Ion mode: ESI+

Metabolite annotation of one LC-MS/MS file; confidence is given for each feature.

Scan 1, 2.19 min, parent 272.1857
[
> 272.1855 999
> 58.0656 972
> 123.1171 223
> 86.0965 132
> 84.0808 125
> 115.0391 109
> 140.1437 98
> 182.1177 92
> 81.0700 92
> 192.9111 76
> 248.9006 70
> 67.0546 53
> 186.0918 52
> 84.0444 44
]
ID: C14H26NO4+; most likely C14H25NO4 as [M+H]+. No structure assigned. Class: Fatty Acyls. Confidence 0.93.
Annotated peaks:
- 58.0656 = C3H8N+
- 67.0546 = C5H7+
- 81.0700 = C6H9+
- 84.0444 = C4H6NO+
- 84.0808 = C5H10N+
- 86.0965 = C5H12N+
- 115.0391 = C5H7O3+
- 123.1171 = C9H15+
- 140.1437 = C9H18N+
- 182.1177 = C10H16NO2+
- 272.1855 = C14H26NO4+ precursor
Candidates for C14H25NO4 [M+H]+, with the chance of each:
- COC(=O)CCC(=O)OC1CC(C)(C)NC(C)(C)C1, p=0.25
- CC1(C)CC(OC(=O)CCCC(=O)O)CC(C)(C)N1, p=0.23
- CC(CC(=O)OC1CC(C)(C)NC(C)(C)C1)C(=O)O, p=0.04
- other, p=0.48

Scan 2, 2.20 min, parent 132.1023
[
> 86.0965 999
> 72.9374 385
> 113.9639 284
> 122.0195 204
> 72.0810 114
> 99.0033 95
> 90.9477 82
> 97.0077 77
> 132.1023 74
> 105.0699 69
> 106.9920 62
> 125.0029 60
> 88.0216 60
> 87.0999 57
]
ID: C6H14NO2+; most likely C6H13NO2 as [M+H]+. No structure assigned. Class: Carboxylic acids and derivatives. Confidence 0.97.
Annotated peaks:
- 72.0810 = C4H10N+
- 86.0965 = C5H12N+
- 132.1023 = C6H14NO2+ precursor
Candidates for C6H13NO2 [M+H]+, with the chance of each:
- Leucine, CC(C)CC(N)C(=O)O, p=0.29
- Isoleucine, CCC(C)C(N)C(=O)O, p=0.12
- Norleucine, CCCCC(N)C(=O)O, p=0.05
- other, p=0.54

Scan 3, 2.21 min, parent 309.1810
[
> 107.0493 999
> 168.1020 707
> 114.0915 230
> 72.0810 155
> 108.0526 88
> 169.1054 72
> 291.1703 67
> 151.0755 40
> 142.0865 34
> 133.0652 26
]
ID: C16H25N2O4+; most likely C16H24N2O4 as [M+H]+. No structure assigned. Class: Carboxylic acids and derivatives. Confidence 0.88.
Annotated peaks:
- 72.0810 = C4H10N+
- 107.0493 = C7H7O+
- 114.0915 = C6H12NO+
- 168.1020 = C9H14NO2+
- 291.1703 = C16H23N2O3+
Candidates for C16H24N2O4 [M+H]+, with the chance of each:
- CC(=O)NC(C(=O)NC(CO)Cc1ccc(O)cc1)C(C)C (in silico), p=0.19
- other, p=0.81

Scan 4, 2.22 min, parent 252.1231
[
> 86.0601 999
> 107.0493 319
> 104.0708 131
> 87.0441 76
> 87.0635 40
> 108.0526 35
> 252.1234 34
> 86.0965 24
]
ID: C13H18NO4+; most likely C13H17NO4 as [M+H]+. No structure assigned. Confidence 0.97.
Annotated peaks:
- 86.0601 = C4H8NO+
- 87.0441 = C4H7O2+
- 104.0708 = C4H10NO2+
- 107.0493 = C7H7O+
- 252.1234 = C13H18NO4+ precursor
Candidates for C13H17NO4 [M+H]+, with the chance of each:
- O=C(O)CCCNC(=O)CCc1ccc(O)cc1 (in silico), p=0.21
- other, p=0.79

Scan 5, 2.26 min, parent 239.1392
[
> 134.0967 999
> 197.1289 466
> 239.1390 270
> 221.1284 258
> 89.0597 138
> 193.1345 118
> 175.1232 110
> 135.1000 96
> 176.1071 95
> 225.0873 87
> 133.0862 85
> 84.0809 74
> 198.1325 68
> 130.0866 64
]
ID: C12H19N2O3+; most likely C12H18N2O3 as [M+H]+. No structure assigned. Confidence 0.95.
Annotated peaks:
- 84.0809 = C5H10N+
- 130.0866 = C6H12NO2+
- 134.0967 = C9H12N+
- 175.1232 = C11H15N2+
- 176.1071 = C11H14NO+
- 193.1345 = C11H17N2O+
- 197.1289 = C10H17N2O2+
- 221.1284 = C12H17N2O2+
- 239.1390 = C12H19N2O3+ precursor
Candidates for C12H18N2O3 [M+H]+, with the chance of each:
- CC(=O)NC(CCCCn1cccc1)C(=O)O (in silico), p=0.13
- CC(=O)c1cccn1CCCCC(N)C(=O)O (in silico), p=0.06
- other, p=0.81

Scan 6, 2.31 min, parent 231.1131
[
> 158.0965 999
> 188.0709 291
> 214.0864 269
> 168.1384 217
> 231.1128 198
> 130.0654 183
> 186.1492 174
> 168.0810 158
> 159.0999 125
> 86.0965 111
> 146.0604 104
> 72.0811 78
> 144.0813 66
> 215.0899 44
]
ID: Formula C13H14N2O2, ion [M+H]+. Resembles Tetrahydroharman-3-carboxylic acid (CC1NC(C(=O)O)Cc2c1[nH]c1ccccc21) but not peak for peak; possibly an isomer.
Annotated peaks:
- 130.0654 = C9H8N+
- 144.0813 = C10H10N+
- 146.0604 = C9H8NO+
- 158.0965 = C11H12N+
- 168.0810 = C12H10N+
- 188.0709 = C11H10NO2+
- 214.0864 = C13H12NO2+
- 231.1128 = C13H15N2O2+ precursor

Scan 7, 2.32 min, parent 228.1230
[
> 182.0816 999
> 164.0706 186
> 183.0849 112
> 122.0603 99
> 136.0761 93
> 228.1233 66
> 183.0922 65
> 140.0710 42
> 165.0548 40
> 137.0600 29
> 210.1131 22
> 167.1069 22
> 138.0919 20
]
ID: C11H18NO4+; most likely C11H17NO4 as [M+H]+. No structure assigned. Confidence 0.94.
Annotated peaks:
- 122.0603 = C7H8NO+
- 136.0761 = C8H10NO+
- 140.0710 = C7H10NO2+
- 164.0706 = C9H10NO2+
- 165.0548 = C9H9O3+
- 182.0816 = C9H12NO3+
- 228.1233 = C11H18NO4+ precursor

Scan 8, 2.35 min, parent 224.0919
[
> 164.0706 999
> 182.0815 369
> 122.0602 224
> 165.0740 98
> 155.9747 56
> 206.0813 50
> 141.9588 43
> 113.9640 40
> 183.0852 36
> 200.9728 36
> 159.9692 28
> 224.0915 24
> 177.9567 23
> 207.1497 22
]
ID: C11H14NO4+; most likely C11H13NO4 as [M+H]+. No structure assigned. Class: Phenylpropanoic acids. Confidence 0.99.
Annotated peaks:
- 122.0602 = C7H8NO+
- 164.0706 = C9H10NO2+
- 182.0815 = C9H12NO3+
- 206.0813 = C11H12NO3+
- 224.0915 = C11H14NO4+ precursor
Candidates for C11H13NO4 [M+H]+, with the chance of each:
- 3-(3-acetamido-4-hydroxyphenyl)propanoic acid, CC(=O)Nc1cc(CCC(=O)O)ccc1O, p=0.26
- other, p=0.74

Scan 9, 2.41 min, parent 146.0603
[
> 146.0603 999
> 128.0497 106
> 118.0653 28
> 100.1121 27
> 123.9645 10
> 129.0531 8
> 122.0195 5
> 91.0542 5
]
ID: Ion formula C9H8NO+; adduct and structure open. Confidence 1.00.
Annotated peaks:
- 91.0542 = C7H7+
- 118.0653 = C8H8N+
- 128.0497 = C9H6N+
- 146.0603 = C9H8NO+ precursor

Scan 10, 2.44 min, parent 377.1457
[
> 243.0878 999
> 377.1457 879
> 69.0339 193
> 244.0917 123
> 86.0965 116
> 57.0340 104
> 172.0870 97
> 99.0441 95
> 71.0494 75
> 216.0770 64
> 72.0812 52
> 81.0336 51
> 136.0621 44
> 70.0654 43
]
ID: [M+H]+ of Riboflavin (C17H20N4O6); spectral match. OC(C(O)CO)C(O)Cn1c2nc(=O)[nH]c(=O)c-2nc2cc(C)c(C)cc21. (Pteridines and derivatives).
Annotated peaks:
- 57.0340 = C3H5O+
- 69.0339 = C4H5O+
- 71.0494 = C4H7O+
- 81.0336 = C5H5O+
- 99.0441 = C5H7O2+
- 172.0870 = C10H10N3+
- 216.0770 = C11H10N3O2+
- 243.0878 = C12H11N4O2+
- 377.1457 = C17H21N4O6+ precursor

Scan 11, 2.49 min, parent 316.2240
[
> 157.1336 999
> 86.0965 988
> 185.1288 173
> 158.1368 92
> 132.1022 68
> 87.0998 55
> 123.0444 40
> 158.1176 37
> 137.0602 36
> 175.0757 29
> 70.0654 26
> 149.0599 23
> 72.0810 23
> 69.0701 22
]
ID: C15H30N3O4+; most likely C15H29N3O4 as [M+H]+. No structure assigned. Confidence 0.99.
Annotated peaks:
- 86.0965 = C5H12N+
- 123.0444 = C7H7O2+
- 132.1022 = C6H14NO2+
- 157.1336 = C8H17N2O+
- 185.1288 = C9H17N2O2+
Candidates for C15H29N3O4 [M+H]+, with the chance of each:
- Ala-Ile-Ile, CCC(C)C(NC(=O)C(NC(=O)C(C)N)C(C)CC)C(=O)O, p=0.08
- Ala-Ile-Leu, CCC(C)C(NC(=O)C(C)N)C(=O)NC(CC(C)C)C(=O)O, p=0.06
- Ala-Leu-Ile, CCC(C)C(NC(=O)C(CC(C)C)NC(=O)C(C)N)C(=O)O, p=0.05
- Ala-Leu-Leu, CC(C)CC(NC(=O)C(CC(C)C)NC(=O)C(C)N)C(=O)O, p=0.03
- other, p=0.78

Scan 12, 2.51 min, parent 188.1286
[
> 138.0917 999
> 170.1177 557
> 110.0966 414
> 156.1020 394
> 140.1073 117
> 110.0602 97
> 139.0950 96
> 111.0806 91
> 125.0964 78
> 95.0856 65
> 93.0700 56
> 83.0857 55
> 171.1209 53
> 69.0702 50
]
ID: C9H18NO3+; most likely C9H17NO3 as [M+H]+. No structure assigned. Confidence 0.99.
Annotated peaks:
- 69.0702 = C5H9+
- 83.0857 = C6H11+
- 93.0700 = C7H9+
- 95.0856 = C7H11+
- 110.0602 = C6H8NO+
- 110.0966 = C7H12N+
- 111.0806 = C7H11O+
- 125.0964 = C8H13O+
- 138.0917 = C8H12NO+
- 140.1073 = C8H14NO+
- 156.1020 = C8H14NO2+
- 170.1177 = C9H16NO2+

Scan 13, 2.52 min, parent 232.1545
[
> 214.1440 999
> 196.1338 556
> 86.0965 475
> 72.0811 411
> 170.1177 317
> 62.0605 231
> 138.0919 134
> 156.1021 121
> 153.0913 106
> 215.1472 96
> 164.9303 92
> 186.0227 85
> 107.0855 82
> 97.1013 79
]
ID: Ion formula C11H22NO4+; adduct and structure open. Confidence 0.99.
Annotated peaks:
- 62.0605 = C2H8NO+
- 72.0811 = C4H10N+
- 86.0965 = C5H12N+
- 97.1013 = C7H13+
- 107.0855 = C8H11+
- 138.0919 = C8H12NO+
- 153.0913 = C9H13O2+
- 156.1021 = C8H14NO2+
- 170.1177 = C9H16NO2+
- 196.1338 = C11H18NO2+
- 214.1440 = C11H20NO3+

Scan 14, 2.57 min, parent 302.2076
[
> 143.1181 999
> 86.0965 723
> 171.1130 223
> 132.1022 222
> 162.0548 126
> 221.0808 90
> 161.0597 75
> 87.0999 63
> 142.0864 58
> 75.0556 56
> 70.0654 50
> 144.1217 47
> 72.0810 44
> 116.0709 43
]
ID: C14H28N3O4+; most likely C14H27N3O4 as [M+H]+. No structure assigned. Confidence 0.97.
Annotated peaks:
- 70.0654 = C4H8N+
- 72.0810 = C4H10N+
- 75.0556 = C2H7N2O+
- 86.0965 = C5H12N+
- 116.0709 = C5H10NO2+
- 132.1022 = C6H14NO2+
- 142.0864 = C7H12NO2+
- 143.1181 = C7H15N2O+
- 161.0597 = C10H9O2+
- 162.0548 = C9H8NO2+
- 171.1130 = C8H15N2O2+
Candidates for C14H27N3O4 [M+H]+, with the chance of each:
- Gly-Ile-Ile, CCC(C)C(NC(=O)C(NC(=O)CN)C(C)CC)C(=O)O, p=0.17
- Gly-Leu-Ile, CCC(C)C(NC(=O)C(CC(C)C)NC(=O)CN)C(=O)O, p=0.05
- Gly-Ile-Leu, CCC(C)C(NC(=O)CN)C(=O)NC(CC(C)C)C(=O)O, p=0.04
- other, p=0.74

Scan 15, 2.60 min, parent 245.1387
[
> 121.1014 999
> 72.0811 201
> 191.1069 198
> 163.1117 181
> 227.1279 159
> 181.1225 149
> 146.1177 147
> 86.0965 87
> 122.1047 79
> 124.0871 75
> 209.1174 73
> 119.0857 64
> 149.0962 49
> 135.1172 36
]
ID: C12H21O5+; most likely C12H20O5 as [M+H]+. No structure assigned. Confidence 0.98.
Annotated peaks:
- 119.0857 = C9H11+
- 121.1014 = C9H13+
- 149.0962 = C10H13O+
- 163.1117 = C11H15O+
- 181.1225 = C11H17O2+
- 191.1069 = C12H15O2+
- 209.1174 = C12H17O3+
- 227.1279 = C12H19O4+

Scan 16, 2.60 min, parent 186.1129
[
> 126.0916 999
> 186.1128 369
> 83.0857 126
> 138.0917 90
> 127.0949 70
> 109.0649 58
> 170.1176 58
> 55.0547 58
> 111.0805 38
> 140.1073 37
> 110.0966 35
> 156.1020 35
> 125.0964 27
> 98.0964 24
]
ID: C9H16NO3+; most likely C9H15NO3 as [M+H]+. No structure assigned. Confidence 0.90.
Annotated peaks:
- 55.0547 = C4H7+
- 83.0857 = C6H11+
- 109.0649 = C7H9O+
- 126.0916 = C7H12NO+
- 138.0917 = C8H12NO+
- 186.1128 = C9H16NO3+ precursor

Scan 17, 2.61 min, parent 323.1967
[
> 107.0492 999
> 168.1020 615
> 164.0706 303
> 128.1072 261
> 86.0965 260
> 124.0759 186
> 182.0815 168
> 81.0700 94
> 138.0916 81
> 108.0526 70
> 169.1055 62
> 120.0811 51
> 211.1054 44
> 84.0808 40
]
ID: C17H27N2O4+; most likely C17H26N2O4 as [M+H]+. No structure assigned. Confidence 0.73.
Annotated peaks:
- 81.0700 = C6H9+
- 86.0965 = C5H12N+
- 107.0492 = C7H7O+
- 120.0811 = C8H10N+
- 124.0759 = C7H10NO+
- 128.1072 = C7H14NO+
- 138.0916 = C8H12NO+
- 164.0706 = C9H10NO2+
- 168.1020 = C9H14NO2+
- 182.0815 = C9H12NO3+
Candidates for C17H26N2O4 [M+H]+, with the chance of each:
- CCC(C)C(NC(C)=O)C(=O)NC(CO)Cc1ccc(O)cc1 (in silico), p=0.05
- CC(=O)NC(CC(C)C)C(=O)NC(CO)Cc1ccc(O)cc1 (in silico), p=0.05
- other, p=0.90

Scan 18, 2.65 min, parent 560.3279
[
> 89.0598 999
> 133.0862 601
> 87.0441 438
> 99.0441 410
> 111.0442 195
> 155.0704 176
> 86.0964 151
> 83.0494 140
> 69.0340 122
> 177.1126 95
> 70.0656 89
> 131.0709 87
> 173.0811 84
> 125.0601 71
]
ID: C24H50NO13+; most likely C24H46O13 as [M+NH4]+. No structure assigned. Confidence 0.96.
Annotated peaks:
- 69.0340 = C4H5O+
- 83.0494 = C5H7O+
- 87.0441 = C4H7O2+
- 89.0598 = C4H9O2+
- 99.0441 = C5H7O2+
- 111.0442 = C6H7O2+
- 125.0601 = C7H9O2+
- 131.0709 = C6H11O3+
- 133.0862 = C6H13O3+
- 155.0704 = C8H11O3+
- 173.0811 = C8H13O4+
- 177.1126 = C8H17O4+

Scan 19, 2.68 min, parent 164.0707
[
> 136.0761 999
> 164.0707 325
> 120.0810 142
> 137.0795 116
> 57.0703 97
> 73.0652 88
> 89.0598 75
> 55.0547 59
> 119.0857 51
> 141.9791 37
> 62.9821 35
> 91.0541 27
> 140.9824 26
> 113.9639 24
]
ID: Ion formula C9H10NO2+; adduct and structure open. Confidence 0.95.
Annotated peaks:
- 55.0547 = C4H7+
- 120.0810 = C8H10N+
- 136.0761 = C8H10NO+
- 164.0707 = C9H10NO2+ precursor

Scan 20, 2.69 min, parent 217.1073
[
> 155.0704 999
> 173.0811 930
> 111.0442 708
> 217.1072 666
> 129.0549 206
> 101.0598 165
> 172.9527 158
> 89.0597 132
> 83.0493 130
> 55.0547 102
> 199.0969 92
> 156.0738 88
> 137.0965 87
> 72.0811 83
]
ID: Ion formula C10H17O5+; adduct and structure open. Confidence 0.99.
Annotated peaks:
- 55.0547 = C4H7+
- 83.0493 = C5H7O+
- 89.0597 = C4H9O2+
- 101.0598 = C5H9O2+
- 111.0442 = C6H7O2+
- 129.0549 = C6H9O3+
- 137.0965 = C9H13O+
- 155.0704 = C8H11O3+
- 173.0811 = C8H13O4+
- 199.0969 = C10H15O4+
- 217.1072 = C10H17O5+ precursor

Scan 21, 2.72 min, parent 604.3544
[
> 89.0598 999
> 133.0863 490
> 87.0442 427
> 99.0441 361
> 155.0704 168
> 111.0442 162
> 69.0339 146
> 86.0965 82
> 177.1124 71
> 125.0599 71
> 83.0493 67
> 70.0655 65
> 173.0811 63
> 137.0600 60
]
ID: C26H54NO14+; most likely C26H50O14 as [M+NH4]+. No structure assigned. Confidence 0.90.
Annotated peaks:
- 69.0339 = C4H5O+
- 83.0493 = C5H7O+
- 87.0442 = C4H7O2+
- 89.0598 = C4H9O2+
- 99.0441 = C5H7O2+
- 111.0442 = C6H7O2+
- 125.0599 = C7H9O2+
- 133.0863 = C6H13O3+
- 137.0600 = C8H9O2+
- 155.0704 = C8H11O3+
- 173.0811 = C8H13O4+
- 177.1124 = C8H17O4+
Candidates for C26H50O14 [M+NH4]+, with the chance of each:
- OCCOCCOCCOCCOCCOC1COC2C(OCCOCCOCCOCCOCCO)COC12 (in silico), p=0.11
- OCCOCCOCCOCCOCCOCCOC1COC2C(OCCOCCOCCOCCO)COC12 (in silico), p=0.04
- other, p=0.85

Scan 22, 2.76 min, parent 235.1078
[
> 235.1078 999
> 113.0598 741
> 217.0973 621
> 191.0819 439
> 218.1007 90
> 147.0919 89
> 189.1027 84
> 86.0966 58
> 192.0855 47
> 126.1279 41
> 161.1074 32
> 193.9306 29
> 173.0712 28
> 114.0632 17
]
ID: Ion formula C12H15N2O3+; adduct and structure open. Confidence 1.00.
Annotated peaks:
- 113.0598 = C6H9O2+
- 147.0919 = C9H11N2+
- 161.1074 = C10H13N2+
- 189.1027 = C11H13N2O+
- 191.0819 = C10H11N2O2+
- 217.0973 = C12H13N2O2+
- 235.1078 = C12H15N2O3+ precursor

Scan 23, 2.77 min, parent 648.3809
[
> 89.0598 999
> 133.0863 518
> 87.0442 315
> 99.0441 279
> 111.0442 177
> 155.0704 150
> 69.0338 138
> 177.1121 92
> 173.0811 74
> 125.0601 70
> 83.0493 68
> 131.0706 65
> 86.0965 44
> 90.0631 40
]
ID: C28H58NO15+; most likely C28H54O15 as [M+NH4]+. No structure assigned. Confidence 0.94.
Annotated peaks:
- 69.0338 = C4H5O+
- 83.0493 = C5H7O+
- 87.0442 = C4H7O2+
- 89.0598 = C4H9O2+
- 99.0441 = C5H7O2+
- 111.0442 = C6H7O2+
- 125.0601 = C7H9O2+
- 131.0706 = C6H11O3+
- 133.0863 = C6H13O3+
- 155.0704 = C8H11O3+
- 173.0811 = C8H13O4+
- 177.1121 = C8H17O4+
Candidates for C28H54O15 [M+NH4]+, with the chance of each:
- OCCOCCOCCOCCOCCOCCOC1COC2C(OCCOCCOCCOCCOCCO)COC12 (in silico), p=0.14
- other, p=0.86

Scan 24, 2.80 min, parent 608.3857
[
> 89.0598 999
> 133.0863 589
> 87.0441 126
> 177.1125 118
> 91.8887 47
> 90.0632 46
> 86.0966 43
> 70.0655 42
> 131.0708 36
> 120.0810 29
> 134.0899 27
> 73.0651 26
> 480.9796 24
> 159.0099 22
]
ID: Formula C26H54O14, ion [M+NH4]+. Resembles HO-PEG13-OH (OCCOCCOCCOCCOCCOCCOCCOCCOCCOCCOCCOCCOCCO) but not peak for peak; possibly an isomer.
Annotated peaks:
- 73.0651 = C4H9O+
- 87.0441 = C4H7O2+
- 89.0598 = C4H9O2+
- 133.0863 = C6H13O3+
- 177.1125 = C8H17O4+

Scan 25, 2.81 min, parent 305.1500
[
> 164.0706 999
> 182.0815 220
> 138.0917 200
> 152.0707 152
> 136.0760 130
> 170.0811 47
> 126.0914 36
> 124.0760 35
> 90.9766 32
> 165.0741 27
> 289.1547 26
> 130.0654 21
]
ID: Ion formula C16H21N2O4+; adduct and structure open. Class: Pyridines and derivatives. Confidence 1.00.
Annotated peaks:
- 136.0760 = C8H10NO+
- 138.0917 = C8H12NO+
- 152.0707 = C8H10NO2+
- 164.0706 = C9H10NO2+
- 170.0811 = C8H12NO3+
- 182.0815 = C9H12NO3+

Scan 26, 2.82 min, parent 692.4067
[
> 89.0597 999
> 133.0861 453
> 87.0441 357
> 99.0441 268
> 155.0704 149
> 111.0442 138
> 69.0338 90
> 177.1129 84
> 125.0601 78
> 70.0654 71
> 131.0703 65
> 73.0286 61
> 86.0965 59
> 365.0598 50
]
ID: C30H62NO16+; most likely C30H58O16 as [M+NH4]+. No structure assigned. Confidence 0.93.
Annotated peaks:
- 69.0338 = C4H5O+
- 73.0286 = C3H5O2+
- 87.0441 = C4H7O2+
- 89.0597 = C4H9O2+
- 99.0441 = C5H7O2+
- 111.0442 = C6H7O2+
- 125.0601 = C7H9O2+
- 131.0703 = C6H11O3+
- 133.0861 = C6H13O3+
- 155.0704 = C8H11O3+
- 177.1129 = C8H17O4+
Candidates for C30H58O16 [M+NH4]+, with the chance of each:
- OCCOCCOCCOCCOCCOCCOC1COC2C(OCCOCCOCCOCCOCCOCCO)COC12 (in silico), p=0.13
- O=C(O)CCCCC(=O)OCCOCCOCCOCCOCCOCCOCCOCCOCCOCCOCCOCCO, p=0.05
- O=C(CCCCC(=O)OCCOCCOCCOCCOCCOCCO)OCCOCCOCCOCCOCCOCCO (in silico), p=0.03
- other, p=0.79

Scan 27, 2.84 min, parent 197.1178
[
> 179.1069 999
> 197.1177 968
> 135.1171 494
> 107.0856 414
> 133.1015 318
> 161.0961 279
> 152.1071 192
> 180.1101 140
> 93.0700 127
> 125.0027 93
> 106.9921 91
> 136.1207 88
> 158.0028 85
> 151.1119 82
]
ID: Level 3: C11H16O3 | [M+H]+ | Loliolide or isomer | CC12CC(O)CC(C)(C)C1=CC(=O)O2.
Annotated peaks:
- 93.0700 = C7H9+
- 107.0856 = C8H11+
- 133.1015 = C10H13+
- 135.1171 = C10H15+
- 151.1119 = C10H15O+
- 161.0961 = C11H13O+
- 179.1069 = C11H15O2+
- 197.1177 = C11H17O3+ precursor

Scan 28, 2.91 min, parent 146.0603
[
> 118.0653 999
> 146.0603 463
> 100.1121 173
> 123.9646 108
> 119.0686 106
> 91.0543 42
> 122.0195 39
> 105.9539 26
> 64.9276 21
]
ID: Ion formula C9H8NO+; adduct and structure open. Class: Indoles and derivatives. Confidence 1.00.
Annotated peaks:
- 91.0543 = C7H7+
- 118.0653 = C8H8N+
- 146.0603 = C9H8NO+ precursor

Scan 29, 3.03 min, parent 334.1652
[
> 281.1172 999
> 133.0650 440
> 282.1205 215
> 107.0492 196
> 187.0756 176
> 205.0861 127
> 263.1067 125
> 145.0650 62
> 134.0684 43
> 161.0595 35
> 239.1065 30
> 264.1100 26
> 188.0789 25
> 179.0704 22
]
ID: C18H24NO5+; most likely C18H20O5 as [M+NH4]+. No structure assigned. Confidence 0.97.
Annotated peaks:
- 107.0492 = C7H7O+
- 133.0650 = C9H9O+
- 145.0650 = C10H9O+
- 187.0756 = C12H11O2+
- 205.0861 = C12H13O3+
- 263.1067 = C18H15O2+
- 281.1172 = C18H17O3+

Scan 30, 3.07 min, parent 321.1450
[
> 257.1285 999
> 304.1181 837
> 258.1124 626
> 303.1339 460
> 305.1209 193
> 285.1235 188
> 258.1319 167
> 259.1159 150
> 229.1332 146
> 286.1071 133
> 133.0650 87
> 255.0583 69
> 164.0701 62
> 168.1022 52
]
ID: Ion formula C16H21N2O5+; adduct and structure open. Confidence 1.00.
Annotated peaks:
- 133.0650 = C9H9O+
- 164.0701 = C9H10NO2+
- 168.1022 = C9H14NO2+
- 229.1332 = C14H17N2O+
- 257.1285 = C15H17N2O2+
- 258.1124 = C15H16NO3+
- 285.1235 = C16H17N2O3+
- 286.1071 = C16H16NO4+
- 303.1339 = C16H19N2O4+
- 304.1181 = C16H18NO5+

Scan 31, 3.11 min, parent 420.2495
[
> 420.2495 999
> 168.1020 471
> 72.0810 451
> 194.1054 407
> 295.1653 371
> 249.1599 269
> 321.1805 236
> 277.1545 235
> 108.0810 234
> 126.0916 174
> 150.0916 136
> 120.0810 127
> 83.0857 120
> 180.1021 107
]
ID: Ion formula C22H34N3O5+; adduct and structure open. Confidence 0.98.
Annotated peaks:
- 72.0810 = C4H10N+
- 83.0857 = C6H11+
- 108.0810 = C7H10N+
- 120.0810 = C8H10N+
- 126.0916 = C7H12NO+
- 150.0916 = C9H12NO+
- 168.1020 = C9H14NO2+
- 180.1021 = C10H14NO2+
- 194.1054 = C10H14N2O2+•
- 249.1599 = C14H21N2O2+
- 277.1545 = C15H21N2O3+
- 295.1653 = C15H23N2O4+
- 321.1805 = C17H25N2O4+
- 420.2495 = C22H34N3O5+ precursor

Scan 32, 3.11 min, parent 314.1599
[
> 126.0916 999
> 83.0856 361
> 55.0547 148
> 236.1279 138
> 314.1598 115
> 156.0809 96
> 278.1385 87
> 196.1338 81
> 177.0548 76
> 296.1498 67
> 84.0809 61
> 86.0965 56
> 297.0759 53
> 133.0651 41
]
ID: Ion formula C15H24NO6+; adduct and structure open. Class: Carboxylic acids and derivatives. Confidence 0.97.
Annotated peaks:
- 55.0547 = C4H7+
- 83.0856 = C6H11+
- 84.0809 = C5H10N+
- 86.0965 = C5H12N+
- 126.0916 = C7H12NO+
- 133.0651 = C9H9O+
- 156.0809 = C11H10N+
- 196.1338 = C11H18NO2+
- 236.1279 = C13H18NO3+
- 278.1385 = C15H20NO4+
- 296.1498 = C15H22NO5+
- 314.1598 = C15H24NO6+ precursor

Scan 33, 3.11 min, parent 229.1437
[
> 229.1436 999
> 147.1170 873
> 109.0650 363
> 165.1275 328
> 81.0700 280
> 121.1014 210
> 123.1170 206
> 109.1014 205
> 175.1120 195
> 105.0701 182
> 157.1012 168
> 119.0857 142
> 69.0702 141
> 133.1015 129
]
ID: C12H21O4+; most likely C12H20O4 as [M+H]+. No structure assigned. Confidence 0.94.
Annotated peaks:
- 69.0702 = C5H9+
- 81.0700 = C6H9+
- 105.0701 = C8H9+
- 109.0650 = C7H9O+
- 109.1014 = C8H13+
- 119.0857 = C9H11+
- 121.1014 = C9H13+
- 123.1170 = C9H15+
- 133.1015 = C10H13+
- 147.1170 = C11H15+
- 157.1012 = C12H13+
- 165.1275 = C11H17O+
- 175.1120 = C12H15O+
- 229.1436 = C12H21O4+ precursor
